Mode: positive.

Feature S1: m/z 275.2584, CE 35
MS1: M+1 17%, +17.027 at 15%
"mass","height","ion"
"117.0916","75","C6H13O2+"
"85.1017","501","C6H13+"
"83.0858","42","C6H11+"
"71.0860","615","C5H11+"
"69.0704","61","C5H9+"
"59.0495","999","C3H7O+"
"57.0703","316","C4H9+"
Result: Likely formula C16H34O3 ([M+H]+, ion C16H35O3+). Retention 1000 s.
Structure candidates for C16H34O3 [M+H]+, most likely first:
- 1-(1-decoxypropan-2-yloxy)propan-2-ol, CCCCCCCCCCOCC(C)OCC(C)O, p=11%
- CC(C)CCCC(C)CCOCC(C)OCC(C)O (in silico), p=8%
- none of these, p=81%

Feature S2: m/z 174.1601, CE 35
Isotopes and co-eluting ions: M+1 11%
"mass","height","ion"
"174.1609","168","C8H20N3O+ (precursor)"
"157.1343","76","C8H17N2O+"
"122.9920","66",""
"100.0762","999","C5H10NO+"
"96.9482","61",""
"58.0654","83","C3H8N+"
Result: Likely formula C8H19N3O ([M+H]+, ion C8H20N3O+). Retention 1002 s.
Structure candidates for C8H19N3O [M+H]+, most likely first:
- N-[3-(3-aminopropylamino)propyl]acetamide, CC(=O)NCCCNCCCN, p=24%
- CC(=O)NCCCCNCCN (in silico), p=10%
- 5-(3-aminopropylamino)pentanamide, NCCCNCCCCC(N)=O, p=7%
- none of these, p=59%

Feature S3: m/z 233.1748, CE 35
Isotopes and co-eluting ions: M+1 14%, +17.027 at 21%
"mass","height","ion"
"189.9691","105",""
"181.0943","95",""
"59.0494","395","C3H7O+"
"57.0339","999","C3H5O+"
"50.9909","86",""
Result: Composition C12H25O4+; not identified further. Retention 1000 s.
Structure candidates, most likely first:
- Tetrapropylene glycol, CC(O)COC(C)COC(C)COC(C)CO as [M+H-H2O]+, p=15%
- 3-[3-(3-prop-2-enoxypropoxy)propoxy]propan-1-ol, C=CCOCCCOCCCOCCCO as [M+H]+, p=7%
- none of these, p=78%

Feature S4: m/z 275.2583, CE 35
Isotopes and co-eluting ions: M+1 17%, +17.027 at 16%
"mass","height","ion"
"117.0914","52","C6H13O2+"
"85.1016","439","C6H13+"
"71.0860","593","C5H11+"
"69.0701","47","C5H9+"
"59.0495","999","C3H7O+"
"57.0702","321","C4H9+"
Result: Likely formula C16H34O3 ([M+H]+, ion C16H35O3+). Retention 1005 s.
Structure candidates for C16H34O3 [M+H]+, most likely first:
- 1-(1-decoxypropan-2-yloxy)propan-2-ol, CCCCCCCCCCOCC(C)OCC(C)O, p=11%
- CC(C)CCCC(C)CCOCC(C)OCC(C)O (in silico), p=8%
- none of these, p=81%

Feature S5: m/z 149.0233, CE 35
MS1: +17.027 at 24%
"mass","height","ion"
"149.0240","495","C8H5O3+ (precursor)"
"146.8598","332",""
"140.8235","299",""
"65.0388","999","C5H5+"
"62.9625","317",""
Result: Composition C8H5O3+; not identified further. Possibly formed in the source. Retention 999 s.

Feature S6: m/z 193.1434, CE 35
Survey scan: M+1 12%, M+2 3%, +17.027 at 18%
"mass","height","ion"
"147.1744","43",""
"62.0205","43",""
"59.0495","999","C3H7O+"
"53.0513","51",""
Result: Composition C9H21O4+; not identified further. Retention 1002 s.

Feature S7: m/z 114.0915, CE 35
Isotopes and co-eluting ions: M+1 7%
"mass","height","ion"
"114.0919","999","C6H12NO+ (precursor)"
"97.0651","30","C6H9O+"
"96.0813","97","C6H10N+"
"95.0495","13",""
"84.0812","10","C5H10N+"
"79.0547","139","C6H7+"
"76.9648","9",""
"72.0812","10","C4H10N+"
"70.9827","10",""
"69.0703","134","C5H9+"
"68.0497","14","C4H6N+"
"67.0545","18","C5H7+"
"55.0546","58","C4H7+"
"55.0181","20","C3H3O+"
Result: Composition C6H12NO+; not identified further. Retention 1002 s.

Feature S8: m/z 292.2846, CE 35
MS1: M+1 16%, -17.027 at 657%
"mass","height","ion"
"135.1021","72","C6H15O3+"
"117.0915","137","C6H13O2+"
"85.1016","411","C6H13+"
"71.0859","504","C5H11+"
"59.0495","999","C3H7O+"
"57.0702","466","C4H9+"
Result: Likely formula C16H34O3 ([M+NH4]+, ion C16H38NO3+). Retention 1003 s.

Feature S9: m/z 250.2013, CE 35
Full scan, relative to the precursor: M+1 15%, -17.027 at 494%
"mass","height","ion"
"186.2140","116",""
"181.2093","78",""
"176.8762","182",""
"151.8622","79",""
"150.0030","87",""
"149.9958","107",""
"149.9812","115",""
"149.9748","127",""
"149.9676","85",""
"129.0662","84",""
"115.0756","113","C6H11O2+"
"99.0807","152","C6H11O+"
"82.8925","74",""
"60.9266","76",""
"59.0496","392","C3H7O+"
"57.0339","999","C3H5O+"
Result: Composition C12H28NO4+; not identified further. This ion alone may not settle the call. Retention 999 s.

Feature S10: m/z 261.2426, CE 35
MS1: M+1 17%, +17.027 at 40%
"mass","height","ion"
"229.2733","38",""
"216.1503","44",""
"172.8338","34",""
"160.9849","33",""
"160.9016","49",""
"134.9449","35",""
"121.0864","50","C5H13O3+"
"112.8961","200",""
"103.0759","509","C5H11O2+"
"85.1016","348","C6H13+"
"71.0859","489","C5H11+"
"59.0495","999","C3H7O+"
"57.0703","294","C4H9+"
Result: Likely formula C15H32O3 ([M+H]+, ion C15H33O3+). Retention 1001 s.
Structure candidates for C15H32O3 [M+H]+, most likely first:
- 1-[2-(2-methoxyethoxy)ethoxy]decane, CCCCCCCCCCOCCOCCOC, p=45%
- none of these, p=55%

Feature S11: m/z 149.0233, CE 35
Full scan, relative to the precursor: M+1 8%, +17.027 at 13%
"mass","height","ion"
"149.0237","972","C8H5O3+ (precursor)"
"121.0284","534","C7H5O2+"
"65.0389","999","C5H5+"
"64.9424","404",""
Result: Composition C8H5O3+; not identified further. Retention 1004 s.

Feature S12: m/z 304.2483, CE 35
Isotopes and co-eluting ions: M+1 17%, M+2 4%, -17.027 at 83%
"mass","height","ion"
"280.2078","41",""
"260.0696","37",""
"257.8285","35",""
"257.7978","34",""
"209.1895","41",""
"199.1699","139","C12H23O2+"
"194.0151","37",""
"126.8453","39",""
"114.8930","44",""
"112.8962","77",""
"111.1174","999","C8H15+"
"69.0703","791","C5H9+"
"55.0545","80","C4H7+"
Result: [M+NH4]+ of C16H30O4: 2,2,4-Trimethyl-1,3-pentadienol diisobutyrate, CC(C)C(=O)OCC(C)(C)C(OC(=O)C(C)C)C(C)C. Retention 1006 s.
Structure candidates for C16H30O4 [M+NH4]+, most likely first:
- 2,2,4-Trimethyl-1,3-pentadienol diisobutyrate, CC(C)C(=O)OCC(C)(C)C(OC(=O)C(C)C)C(C)C, p=90%
- none of these, p=10%

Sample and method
Organism: Vibrio cholerae
Mass spectrometer: Thermo Fusion Orbitrap
Strain: N16961 background
Method: hilic pos
Material: bacterial cells
This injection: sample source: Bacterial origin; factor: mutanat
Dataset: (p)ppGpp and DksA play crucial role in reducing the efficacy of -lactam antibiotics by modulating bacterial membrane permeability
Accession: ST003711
